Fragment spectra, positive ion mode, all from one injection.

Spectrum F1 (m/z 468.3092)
147.883 (55)
313.270 (56)
327.293 (999) C20H39O3+
328.296 (150)
407.245 (46)
423.293 (67) C21H44O6P+ loss of CH3NO
449.278 (46)
449.310 (50)
450.299 (271) C22H45NO6P+ loss of H2O
451.229 (50)
451.275 (45)
465.318 (75)
466.332 (240)
468.311 (884) C22H47NO7P+ precursor
Result: [M+H]+ of LPE 17:0, C22H46NO7P (rule-based lipid annotation). Elutes at 7.9 min.

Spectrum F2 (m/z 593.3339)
180.105 (303) C10H14NO2+
213.139 (41) C14H17N2+
273.159 (62)
299.145 (31)
301.157 (999) C17H21N2O3+
302.160 (113)
303.173 (169) C17H23N2O3+
304.172 (43) C21H22NO+
466.245 (37)
591.320 (161)
593.334 (63) C33H45N4O6+ precursor
Result: C33H45N4O6+; most likely C33H44N4O6 as [M+H]+. No structure assigned. Likely class: Tetrapyrroles and derivatives. Estimated probability 0.94. Elutes at 8.0 min.
Candidates for C33H44N4O6 [M+H]+, with the chance of each: Urobilinogen, CCC1=C(C)C(Cc2[nH]c(Cc3[nH]c(CC4NC(=O)C(C)=C4CC)c(C)c3CCC(=O)O)c(CCC(=O)O)c2C)NC1=O: 0.45 | not listed: 0.55

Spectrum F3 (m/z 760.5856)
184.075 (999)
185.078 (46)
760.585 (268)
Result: Lipid: PC 34:1 (C42H82NO8P, [M+H]+). Elutes at 8.1 min.

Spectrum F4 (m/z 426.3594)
85.028 (159) C4H5O2+
86.028 (15)
123.114 (21)
144.104 (59) C7H14NO2+
149.097 (55) C10H13O+
181.094 (21)
247.246 (15) C18H31+
265.250 (27)
311.222 (14) C18H31O4+
323.263 (18) C20H35O3+
367.286 (51) C22H39O4+ loss of C3H9N
368.301 (21)
411.365 (19)
426.360 (999) C25H48NO4+ precursor
Result: CAR 18:1, C25H47NO4, [M+H]+; acylcarnitine by its class-specific fragments. Elutes at 8.2 min.

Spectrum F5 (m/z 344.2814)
76.039 (968) C2H6NO2+
81.069 (118) C6H9+
83.086 (92) C6H11+
97.102 (118) C7H13+
109.103 (127) C8H13+
126.023 (78)
233.225 (134)
251.243 (174)
295.286 (82)
323.775 (80)
326.272 (999) C19H36NO3+ loss of H2O
327.277 (294)
328.274 (113)
344.284 (623) C19H38NO4+ precursor
Result: The ion is C19H38NO4+. Estimated probability 1.00. Elutes at 8.3 min.

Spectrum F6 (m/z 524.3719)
104.107 (141) C5H14NO+
125.000 (39) C2H6O4P+
166.066 (24)
184.076 (660)
185.079 (53)
341.307 (112) C21H41O3+
342.310 (62)
354.304 (23)
506.358 (50) C26H53NO6P+ loss of H2O
508.302 (24)
524.371 (999) C26H55NO7P+ precursor
Result: Fragments are those of a lysophosphatidylcholine. Mass fits LPC 18:0, C26H54NO7P, as [M+H]+. Elutes at 8.5 min.

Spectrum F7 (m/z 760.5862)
125.002 (46) C2H6O4P+
184.076 (999)
185.079 (63)
760.586 (452) C42H83NO8P+ precursor
Result: phosphatidylcholine; PC 34:1; C42H82NO8P; [M+H]+. Elutes at 8.9 min.

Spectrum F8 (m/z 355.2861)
81.067 (127)
95.086 (197) C7H11+
109.102 (148) C8H13+
133.102 (139) C10H13+
137.134 (181) C10H17+
147.118 (160) C11H15+
161.134 (125) C12H17+
245.227 (533) C18H29+
246.233 (130)
263.240 (999) C18H31O+ loss of C3H8O3
264.237 (151)
337.274 (500) C21H37O3+ loss of H2O
338.277 (100)
355.291 (95) C21H39O4+ precursor
Result: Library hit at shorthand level: MG 18:2 | C21H38O4 | [M+H]+. Double-bond position and branching are not determined. Elutes at 9.0 min.

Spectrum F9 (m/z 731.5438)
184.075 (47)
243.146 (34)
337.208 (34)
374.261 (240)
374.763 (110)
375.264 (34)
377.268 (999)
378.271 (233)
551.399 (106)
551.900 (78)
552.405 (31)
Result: The ion is C42H76NaO8+. Estimated probability 0.99. Elutes at 9.0 min.

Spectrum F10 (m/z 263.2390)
81.070 (160) C6H9+
83.085 (60) C6H11+
95.085 (214) C7H11+
109.101 (83) C8H13+
121.101 (63) C9H13+
123.118 (65) C9H15+
135.119 (53) C10H15+
149.136 (80)
161.136 (62)
163.149 (52) C12H19+
165.164 (58) C12H21+ loss of C6H10O
175.151 (67) C13H19+ loss of C5H12O
245.227 (331) C18H29+ loss of H2O
263.239 (999) C18H31O+ precursor
Result: The ion is C18H31O+. Estimated probability 1.00. Elutes at 9.2 min.

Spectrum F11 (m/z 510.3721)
142.028 (999) C2H9NO4P+
147.119 (63) C11H15+
369.353 (451) C27H45+
370.357 (122)
371.361 (30)
Result: C29H52NO4P, [M+H]+: C(N)COP(=O)(O)OC1CCC2(C)C(=CCC3C2CCC2(C)C(C(C)CCCC(C)C)CCC32)C1 or an isomer (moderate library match). Elutes at 9.2 min.

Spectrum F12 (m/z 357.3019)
83.085 (84) C6H11+
95.086 (115) C7H11+
97.101 (82) C7H13+
109.102 (88) C8H13+
111.118 (68) C8H15+
121.102 (147) C9H13+
135.117 (128) C10H15+
247.244 (233) C18H31+
265.255 (999) C18H33O+ loss of C3H8O3
266.259 (152)
283.266 (135) C18H35O2+ loss of C3H6O2
339.291 (643) C21H39O3+ loss of H2O
340.296 (124)
357.302 (207) C21H41O4+ precursor
Result: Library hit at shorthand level: MG 18:1 | C21H40O4 | [M+H]+. Elutes at 9.7 min.

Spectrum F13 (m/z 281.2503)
81.072 (304) C6H9+
83.086 (999) C6H11+
97.101 (372) C7H13+
111.118 (431) C8H15+
115.118 (218)
121.104 (227)
133.105 (531)
137.098 (286) C9H13O+
165.131 (223)
195.176 (213) C13H23O+ loss of C5H10O
246.230 (300)
247.246 (227)
263.239 (386) C18H31O+ loss of H2O
281.249 (427) C18H33O2+ precursor
Result: The ion is C18H33O2+. Estimated probability 0.95. Elutes at 9.8 min.

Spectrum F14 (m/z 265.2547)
81.070 (35) C6H9+
83.084 (18)
93.069 (30) C7H9+
95.086 (59) C7H11+
97.101 (36) C7H13+
107.087 (28) C8H11+
109.104 (38)
111.117 (36) C8H15+
121.102 (57) C9H13+
135.117 (43) C10H15+
149.134 (27) C11H17+
247.243 (144) C18H31+ loss of H2O
248.249 (27)
265.254 (999) C18H33O+ precursor
Result: The ion is C18H33O+. Likely class: Fatty Acyls. May be an in-source fragment. Estimated probability 1.00. Elutes at 9.8 min.

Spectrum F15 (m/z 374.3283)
81.070 (80) C6H9+
95.085 (99) C7H11+
109.102 (92) C8H13+
121.102 (152) C9H13+
135.117 (94) C10H15+
149.134 (76) C11H17+
247.245 (308) C18H31+
265.255 (999) C18H33O+
266.258 (141)
283.266 (80) C18H35O2+ loss of C3H9NO2
339.292 (608) C21H39O3+ loss of H2O + NH3
340.297 (152)
357.301 (622) C21H41O4+ loss of NH3
358.305 (123)
Result: Lipid MG 18:1 (C21H40O4, [M+NH4]+); chains and positions are not fixed. Estimated probability 0.93. Elutes at 9.8 min.

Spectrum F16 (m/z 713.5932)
121.103 (55) C9H13+
135.118 (91) C10H15+
149.134 (36)
184.076 (31)
247.244 (213) C18H31+
248.247 (34)
265.255 (741) C18H33O+
266.259 (115)
283.265 (84) C18H35O2+
339.291 (601) C21H39O3+
340.296 (133)
357.302 (999) C21H41O4+
358.306 (211)
538.519 (37)
Result: The ion is C42H81O8+. Estimated probability 0.99. Elutes at 9.9 min.

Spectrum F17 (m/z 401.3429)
81.069 (56) C6H9+
97.065 (131) C6H9O+
109.105 (40)
110.070 (39)
121.103 (47) C9H13+
162.951 (40)
171.138 (340) C10H19O2+
173.133 (46) C13H17+
189.168 (73)
271.235 (52)
299.237 (105) C21H31O+
383.333 (103) C27H43O+ loss of H2O
399.778 (46)
401.343 (999) C27H45O2+ precursor
Result: The ion is C27H45O2+. Estimated probability 0.94. Elutes at 9.9 min.
Candidates for C27H44O2 [M+H]+, with the chance of each: alfacalcidol, C=C1C(=CC=C2CCCC3(C)C2CCC3C(C)CCCC(C)C)CC(O)CC1O: 0.25 | Gefarnate, CC(C)=CCCC(C)=CCCC(C)=CCCC(=O)OCC=C(C)CCC=C(C)C: 0.06 | CC(C)=CCCC(C)C1CC(O)C2C3CC=C4CC(O)CCC4(C)C3CCC12C: 0.05 | CC(C)CCCC(C)C1CCC2C3CC(O)C4=CC(O)=CCC4(C)C3CCC12C: 0.04 | not listed: 0.60

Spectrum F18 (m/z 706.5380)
124.999 (55) C2H6O4P+
184.075 (999)
185.078 (77)
538.523 (36)
703.578 (137)
704.583 (37)
706.542 (168) C38H77NO8P+ precursor
Result: Level 3: PC 30:0 | C38H76NO8P | [M+H]+. Elutes at 10.0 min.

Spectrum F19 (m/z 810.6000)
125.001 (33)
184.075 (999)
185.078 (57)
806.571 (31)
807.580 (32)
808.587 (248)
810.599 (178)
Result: Lipid: PC 38:4 (C46H84NO8P, [M+H]+). Only the total of carbons and double bonds is known. Elutes at 10.2 min.

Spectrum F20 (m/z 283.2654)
83.085 (256) C6H11+
85.099 (215)
121.102 (210) C9H13+
125.096 (218) C8H13O+
139.112 (227) C9H15O+
143.107 (216) C8H15O2+
149.133 (186) C11H17+
157.124 (251) C9H17O2+
167.145 (170) C11H19O+
177.165 (214)
247.244 (405) C18H31+ loss of 2 H2O
265.254 (999) C18H33O+ loss of H2O
266.260 (267)
283.262 (352) C18H35O2+ precursor
Result: The ion is C18H35O2+. Estimated probability 1.00. Elutes at 10.5 min.

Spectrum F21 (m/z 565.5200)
81.069 (53) C6H9+
83.085 (48) C6H11+
135.120 (86) C10H15+
157.125 (46)
185.155 (58) C11H21O2+
227.201 (53) C14H27O2+
247.244 (203) C18H31+
265.254 (999) C18H33O+
266.258 (208)
283.265 (787) C18H35O2+
284.268 (135)
529.499 (174) C36H65O2+ loss of 2 H2O
547.508 (162) C36H67O3+ loss of H2O
548.509 (48)
Result: The ion is C36H69O4+. Estimated probability 1.00. Elutes at 10.5 min.

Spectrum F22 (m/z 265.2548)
81.070 (49) C6H9+
83.084 (44)
85.104 (92)
95.080 (59)
97.100 (31) C7H13+
109.098 (27)
110.104 (28)
111.115 (33)
121.102 (50) C9H13+
135.117 (109) C10H15+
149.134 (184) C11H17+
205.192 (32)
247.245 (169) C18H31+ loss of H2O
265.254 (999) C18H33O+ precursor
Result: The ion is C18H33O+. Estimated probability 0.99. Elutes at 10.5 min.

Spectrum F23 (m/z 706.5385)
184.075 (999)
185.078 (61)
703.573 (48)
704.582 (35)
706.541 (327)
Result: Fragments are those of a phosphatidylcholine. Mass fits PC 30:0, C38H76NO8P, as [M+H]+. Elutes at 10.6 min.

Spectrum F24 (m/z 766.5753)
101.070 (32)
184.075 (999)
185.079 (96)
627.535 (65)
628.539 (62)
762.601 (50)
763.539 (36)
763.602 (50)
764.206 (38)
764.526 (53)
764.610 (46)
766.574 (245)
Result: Lipid: PC O-36:5 (C44H80NO7P, [M+H]+). Elutes at 11.6 min.

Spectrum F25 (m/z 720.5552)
86.097 (32)
121.102 (38)
125.001 (31)
184.076 (999)
185.077 (47)
556.533 (58) C34H70NO4+
557.534 (36)
577.516 (190)
578.519 (91)
621.418 (32)
685.430 (78)
718.564 (158)
720.556 (365) C39H79NO8P+ precursor
Result: Fragments are those of a phosphatidylcholine. Mass fits PC 31:0, C39H78NO8P, as [M+H]+. Elutes at 12.0 min.

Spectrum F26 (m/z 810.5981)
125.002 (94) C2H6O4P+
184.075 (999)
185.076 (55)
808.580 (45)
810.601 (170) C46H85NO8P+ precursor
Result: C46H85NO8P+; most likely C46H84NO8P as [M+H]+. No structure assigned. Estimated probability 0.96. Elutes at 12.3 min.

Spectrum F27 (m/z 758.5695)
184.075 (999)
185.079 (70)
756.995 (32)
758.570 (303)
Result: phosphatidylcholine; PC 34:2; C42H80NO8P; [M+H]+. Elutes at 12.4 min.

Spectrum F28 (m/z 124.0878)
80.049 (14) C5H6N+ loss of CH4N2
83.061 (18) C4H7N2+ loss of C2H3N
84.039 (10)
115.962 (6)
122.038 (15)
124.087 (999) C6H10N3+ precursor
Result: The ion is C6H10N3+. Estimated probability 0.96. Elutes at 12.4 min.

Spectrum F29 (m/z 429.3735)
135.085 (63)
139.079 (48)
149.098 (104) C10H13O+
162.066 (47)
163.109 (62)
165.093 (536) C10H13O2+
165.173 (46)
166.095 (70)
177.092 (184) C11H13O2+
205.126 (136) C13H17O2+
219.140 (84) C14H19O2+
247.166 (98)
427.296 (46)
429.376 (999) C29H49O2+ precursor
Result: The ion is C29H49O2+. Estimated probability 0.97. Elutes at 12.7 min.

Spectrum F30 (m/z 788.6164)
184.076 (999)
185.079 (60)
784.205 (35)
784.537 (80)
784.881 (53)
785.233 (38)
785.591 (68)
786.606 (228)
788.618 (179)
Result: Fragments are those of a phosphatidylcholine. Mass fits PC 36:1, C44H86NO8P, as [M+H]+. Sum composition; the individual chains are not resolved. Elutes at 12.9 min.

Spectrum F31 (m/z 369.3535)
95.086 (70) C7H11+
107.086 (42) C8H11+
109.099 (57)
123.118 (48) C9H15+
133.102 (81) C10H13+
135.117 (67) C10H15+
147.121 (144)
161.134 (163) C12H17+
162.139 (38)
201.166 (38) C15H21+
247.244 (45) C18H31+
273.253 (41)
287.281 (37)
369.355 (999) C27H45+ precursor
Result: The ion is C27H45+. Likely class: Steroids and steroid derivatives. Estimated probability 0.98. Elutes at 13.3 min.

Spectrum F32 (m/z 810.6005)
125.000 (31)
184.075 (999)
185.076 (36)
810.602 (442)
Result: Fragments are those of a phosphatidylcholine. Mass fits PC 38:4, C46H84NO8P, as [M+H]+. Elutes at 13.4 min.

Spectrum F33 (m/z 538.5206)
252.273 (117) C17H34N+
256.270 (46)
264.272 (999) C18H34N+
265.273 (177)
282.280 (174) C18H36NO+
502.510 (50)
503.507 (42)
504.505 (35)
520.512 (884) C34H66NO2+ loss of H2O
521.519 (250)
522.519 (76)
536.523 (38)
536.567 (44)
536.617 (118)
Result: ceramide; Cer 18:1;O2/16:0; C34H67NO3; [M+H]+. Elutes at 13.8 min.

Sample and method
Source: Mus musculus
Acquired on: maXis
Preparation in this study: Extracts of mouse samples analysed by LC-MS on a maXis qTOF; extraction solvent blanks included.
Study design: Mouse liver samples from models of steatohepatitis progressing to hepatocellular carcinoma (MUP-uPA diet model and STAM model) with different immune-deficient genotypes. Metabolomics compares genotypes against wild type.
Genotype: Cd8a knockout
Model: MUP-uPA
Study: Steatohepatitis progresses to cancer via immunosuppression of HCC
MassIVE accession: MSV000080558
